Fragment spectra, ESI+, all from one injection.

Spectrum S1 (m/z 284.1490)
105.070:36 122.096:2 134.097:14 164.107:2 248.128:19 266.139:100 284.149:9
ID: Ion C14H22NO5+, likely [M+H]+ of C14H21NO5; structure open. tR 0.9 min.
Chance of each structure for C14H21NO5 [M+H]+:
3,4,5,6-tetrahydroxy-2-(2-phenylethylamino)hexanal, O=CC(NCCc1ccccc1)C(O)C(O)C(O)CO (14%)
OCC1OC(O)(CNCCc2ccccc2)C(O)C1O (in silico) (5%)
OC1COC(O)(CNCCc2ccccc2)C(O)C1O (in silico) (5%)
OCC1(O)OC(CNCCc2ccccc2)C(O)C1O (3%)
none of these (73%)
Peak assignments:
105.070 = C8H9+
134.097 = C9H12N+
248.128 = C14H18NO3+
266.139 = C14H20NO4+
284.149 = C14H22NO5+ (precursor)

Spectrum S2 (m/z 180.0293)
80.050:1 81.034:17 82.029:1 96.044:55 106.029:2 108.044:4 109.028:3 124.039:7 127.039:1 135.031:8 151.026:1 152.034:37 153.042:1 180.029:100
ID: Ion formula C8H6NO4+; adduct and structure open. tR 0.9 min.
Chance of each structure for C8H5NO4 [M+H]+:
7-hydroxy-4H-1,4-benzoxazine-2,3-dione, O=c1[nH]c2ccc(O)cc2oc1=O (28%)
none of these (72%)
Peak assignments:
81.034 = C5H5O+
96.044 = C5H6NO+
108.044 = C6H6NO+
109.028 = C6H5O2+
124.039 = C6H6NO2+
135.031 = C7H5NO2+•
152.034 = C7H6NO3+
180.029 = C8H6NO4+ (precursor)

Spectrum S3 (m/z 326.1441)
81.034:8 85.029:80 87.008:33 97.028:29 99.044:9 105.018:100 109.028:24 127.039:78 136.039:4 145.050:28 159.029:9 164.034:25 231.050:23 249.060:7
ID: Ion formula C12H24NO9+; adduct and structure open. Likely class: Organooxygen compounds. tR 1.2 min.
Peak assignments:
81.034 = C5H5O+
85.029 = C4H5O2+
87.008 = C3H3O3+
97.028 = C5H5O2+
99.044 = C5H7O2+
105.018 = C3H5O4+
109.028 = C6H5O2+
127.039 = C6H7O3+
145.050 = C6H9O4+
159.029 = C6H7O5+
164.034 = C8H6NO3+
231.050 = C9H11O7+
249.060 = C9H13O8+

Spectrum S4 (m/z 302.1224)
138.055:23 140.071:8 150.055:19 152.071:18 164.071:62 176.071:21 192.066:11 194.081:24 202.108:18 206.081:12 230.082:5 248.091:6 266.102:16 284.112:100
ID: Level 3: related to the [M+H]+ ion of a known compound, OCC(O)C(O)C(O)C(CO)Nc1ccc(O)cc1, with +CO (+27.9949 Da). Formula C13H19NO7, [M+H]+. Treat the relationship as a lead only. tR 0.5 min.
Peak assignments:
138.055 = C7H8NO2+
150.055 = C8H8NO2+
152.071 = C8H10NO2+
164.071 = C9H10NO2+
176.071 = C10H10NO2+
192.066 = C10H10NO3+
194.081 = C10H12NO3+
206.081 = C11H12NO3+
230.082 = C13H12NO3+
248.091 = C13H14NO4+
266.102 = C13H16NO5+
284.112 = C13H18NO6+

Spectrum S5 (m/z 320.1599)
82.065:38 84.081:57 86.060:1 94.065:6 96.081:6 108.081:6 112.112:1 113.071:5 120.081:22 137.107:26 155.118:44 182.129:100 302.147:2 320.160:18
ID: Ion C16H22N3O4+; neutral C16H21N3O4, RDBE 8; structure open. tR 1.1 min.
Peak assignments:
82.065 = C5H8N+
84.081 = C5H10N+
94.065 = C6H8N+
96.081 = C6H10N+
108.081 = C7H10N+
113.071 = C5H9N2O+
120.081 = C8H10N+
137.107 = C8H13N2+
155.118 = C8H15N2O+
182.129 = C9H16N3O+
320.160 = C16H22N3O4+ (precursor)

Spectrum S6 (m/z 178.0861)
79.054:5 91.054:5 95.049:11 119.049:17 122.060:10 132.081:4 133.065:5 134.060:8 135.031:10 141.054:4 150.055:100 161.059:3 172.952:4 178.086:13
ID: Ion formula C10H12NO2+; adduct and structure open. tR 0.5 min.
Peak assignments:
79.054 = C6H7+
91.054 = C7H7+
95.049 = C6H7O+
119.049 = C8H7O+
122.060 = C7H8NO+
133.065 = C9H9O+
134.060 = C8H8NO+
150.055 = C8H8NO2+
178.086 = C10H12NO2+ (precursor)

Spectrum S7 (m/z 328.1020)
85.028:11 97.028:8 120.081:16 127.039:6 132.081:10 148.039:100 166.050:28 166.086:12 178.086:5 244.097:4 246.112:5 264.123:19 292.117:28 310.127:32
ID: Ion C14H18NO8+, likely [M+H]+ of C14H17NO8; structure open. tR 0.6 min.
Peak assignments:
85.028 = C4H5O2+
97.028 = C5H5O2+
120.081 = C8H10N+
127.039 = C6H7O3+
132.081 = C9H10N+
148.039 = C8H6NO2+
166.050 = C8H8NO3+
166.086 = C9H12NO2+
178.086 = C10H12NO2+

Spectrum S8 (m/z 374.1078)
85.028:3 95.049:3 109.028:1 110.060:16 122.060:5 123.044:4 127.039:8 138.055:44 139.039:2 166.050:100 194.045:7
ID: Ion formula C15H20NO10+; adduct and structure open. tR 0.7 min.
Peak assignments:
110.060 = C6H8NO+
122.060 = C7H8NO+
127.039 = C6H7O3+
138.055 = C7H8NO2+
166.050 = C8H8NO3+
194.045 = C9H8NO4+

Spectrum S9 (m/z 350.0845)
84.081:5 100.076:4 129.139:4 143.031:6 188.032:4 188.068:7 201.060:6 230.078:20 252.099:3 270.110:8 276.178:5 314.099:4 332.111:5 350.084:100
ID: Ion C14H17NNaO8+, likely [M+Na]+ of C14H17NO8; structure open. Another ion of the same compound would help confirm this. tR 0.6 min.
Peak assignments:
84.081 = C5H10N+
100.076 = C5H10NO+
143.031 = C4H8NaO4+
188.032 = C8H7NNaO3+
188.068 = C9H11NNaO2+
201.060 = C5H13O8+
230.078 = C11H13NNaO3+
252.099 = C13H16O5+•
350.084 = C14H17NNaO8+ (precursor)

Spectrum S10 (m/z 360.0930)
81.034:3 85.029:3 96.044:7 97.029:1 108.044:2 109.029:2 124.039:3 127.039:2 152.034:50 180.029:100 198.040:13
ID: Ion formula C14H18NO10+; adduct and structure open. tR 0.9 min.
Peak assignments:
96.044 = C5H6NO+
152.034 = C7H6NO3+
180.029 = C8H6NO4+
198.040 = C8H8NO5+

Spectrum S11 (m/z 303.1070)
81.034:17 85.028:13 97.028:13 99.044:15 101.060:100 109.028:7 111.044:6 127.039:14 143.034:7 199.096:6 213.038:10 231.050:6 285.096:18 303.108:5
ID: Ion formula C13H19O8+; adduct and structure open. Another ion of the same compound would help confirm this. tR 1.0 min.
Peak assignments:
81.034 = C5H5O+
85.028 = C4H5O2+
97.028 = C5H5O2+
99.044 = C5H7O2+
101.060 = C5H9O2+
109.028 = C6H5O2+
111.044 = C6H7O2+
127.039 = C6H7O3+
143.034 = C6H7O4+
199.096 = C10H15O4+
213.038 = C9H9O6+
231.050 = C9H11O7+
285.096 = C13H17O7+
303.108 = C13H19O8+ (precursor)

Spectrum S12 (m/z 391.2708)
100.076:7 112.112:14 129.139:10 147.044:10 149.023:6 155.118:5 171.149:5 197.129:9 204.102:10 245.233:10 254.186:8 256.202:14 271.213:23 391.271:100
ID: Ion formula probably C21H35N4O3+. tR 0.5 min.
Peak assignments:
100.076 = C5H10NO+
112.112 = C7H14N+
129.139 = C7H17N2+
147.044 = C9H7O2+
149.023 = C8H5O3+
155.118 = C8H15N2O+
171.149 = C9H19N2O+
197.129 = C10H17N2O2+
204.102 = C12H14NO2+
245.233 = C12H29N4O+
254.186 = C13H24N3O2+
256.202 = C13H26N3O2+
271.213 = C13H27N4O2+
391.271 = C21H35N4O3+ (precursor)

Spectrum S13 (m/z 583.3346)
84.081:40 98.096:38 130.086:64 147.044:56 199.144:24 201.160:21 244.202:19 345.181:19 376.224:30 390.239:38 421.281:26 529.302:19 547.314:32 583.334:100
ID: Ion C28H47N4O9+, likely [M+H]+ of C28H46N4O9; structure open. Likely class: Cinnamic acids and derivatives. tR 1.1 min.
Peak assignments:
84.081 = C5H10N+
98.096 = C6H12N+
130.086 = C6H12NO2+
147.044 = C9H7O2+
199.144 = C10H19N2O2+
201.160 = C10H21N2O2+
244.202 = C12H26N3O2+
345.181 = C19H25N2O4+
376.224 = C20H30N3O4+
390.239 = C21H32N3O4+
421.281 = C22H37N4O4+
529.302 = C28H41N4O6+
547.314 = C28H43N4O7+
583.334 = C28H47N4O9+ (precursor)

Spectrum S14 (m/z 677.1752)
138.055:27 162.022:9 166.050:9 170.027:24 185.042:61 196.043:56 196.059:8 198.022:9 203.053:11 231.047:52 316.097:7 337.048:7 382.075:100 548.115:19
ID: Best formula C22H37N4O16PS as [M+H]+; not identified further. tR 0.9 min.
Peak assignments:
138.055 = C7H8NO2+
166.050 = C8H8NO3+
170.027 = C7H8NO2S+
185.042 = C12H9S+
196.043 = C9H10NO2S+

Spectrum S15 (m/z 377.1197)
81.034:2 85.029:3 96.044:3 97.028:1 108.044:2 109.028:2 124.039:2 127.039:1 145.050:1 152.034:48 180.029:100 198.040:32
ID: Level 3: related to the [M+NH4]+ ion of HMBOA + O-Hex, COc1ccc2c(c1)OC(OC1OC(CO)C(O)C(O)C1O)C(=O)N2, with +O -CH2 (+1.9793 Da). Formula C14H17NO10, [M+NH4]+. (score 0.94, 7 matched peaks). tR 0.9 min.
Peak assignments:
81.034 = C5H5O+
85.029 = C4H5O2+
97.028 = C5H5O2+
124.039 = C6H6NO2+
145.050 = C6H9O4+
152.034 = C7H6NO3+
180.029 = C8H6NO4+
198.040 = C8H8NO5+

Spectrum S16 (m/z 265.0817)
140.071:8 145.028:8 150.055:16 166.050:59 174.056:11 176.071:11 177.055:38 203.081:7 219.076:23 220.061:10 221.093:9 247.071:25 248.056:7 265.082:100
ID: Ion formula C12H13N2O5+; adduct and structure open. tR 1.2 min.
Peak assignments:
140.071 = C7H10NO2+
145.028 = C9H5O2+
150.055 = C8H8NO2+
166.050 = C8H8NO3+
174.056 = C10H8NO2+
176.071 = C10H10NO2+
177.055 = C10H9O3+
203.081 = C11H11N2O2+
219.076 = C11H11N2O3+
220.061 = C11H10NO4+
221.093 = C11H13N2O3+
247.071 = C12H11N2O4+
248.056 = C12H10NO5+
265.082 = C12H13N2O5+ (precursor)

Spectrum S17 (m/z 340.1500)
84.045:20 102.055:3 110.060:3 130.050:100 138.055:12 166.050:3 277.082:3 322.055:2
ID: Ion formula C15H22N3O6+; adduct and structure open. Likely class: Carboxylic acids and derivatives. tR 1.1 min.
Peak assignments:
84.045 = C4H6NO+
130.050 = C5H8NO3+
138.055 = C7H8NO2+

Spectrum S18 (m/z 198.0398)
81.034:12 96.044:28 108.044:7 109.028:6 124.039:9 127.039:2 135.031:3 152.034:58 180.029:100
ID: Ion formula C8H8NO5+; adduct and structure open. tR 0.8 min.
Peak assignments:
81.034 = C5H5O+
96.044 = C5H6NO+
108.044 = C6H6NO+
109.028 = C6H5O2+
124.039 = C6H6NO2+
152.034 = C7H6NO3+
180.029 = C8H6NO4+

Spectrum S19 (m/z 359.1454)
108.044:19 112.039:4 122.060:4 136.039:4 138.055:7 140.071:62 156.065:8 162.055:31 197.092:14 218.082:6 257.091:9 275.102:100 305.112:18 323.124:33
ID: Ion C15H23N2O8+, likely [M+H]+ of C15H22N2O8; structure open. tR 0.5 min.
Peak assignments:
108.044 = C6H6NO+
112.039 = C5H6NO2+
138.055 = C7H8NO2+
140.071 = C7H10NO2+
156.065 = C7H10NO3+
162.055 = C9H8NO2+
197.092 = C9H13N2O3+
218.082 = C12H12NO3+
257.091 = C14H13N2O3+
275.102 = C14H15N2O4+
305.112 = C15H17N2O5+
323.124 = C15H19N2O6+

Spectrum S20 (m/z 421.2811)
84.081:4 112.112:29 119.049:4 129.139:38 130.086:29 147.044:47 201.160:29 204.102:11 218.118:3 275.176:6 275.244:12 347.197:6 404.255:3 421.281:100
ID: Ion formula C22H37N4O4+; adduct and structure open. tR 1.1 min.
Peak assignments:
84.081 = C5H10N+
112.112 = C7H14N+
119.049 = C8H7O+
129.139 = C7H17N2+
130.086 = C6H12NO2+
147.044 = C9H7O2+
201.160 = C10H21N2O2+
204.102 = C12H14NO2+
218.118 = C13H16NO2+
275.176 = C16H23N2O2+
275.244 = C13H31N4O2+
347.197 = C19H27N2O4+
404.255 = C22H34N3O4+
421.281 = C22H37N4O4+ (precursor)

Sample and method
Source: Zea mays
Acquired on: Q-Exactive
Preparation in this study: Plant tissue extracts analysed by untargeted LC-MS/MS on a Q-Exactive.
This injection: time: time point T3; material: sprout; treatment: uninoculated control
Dataset: Corn Time Laps II
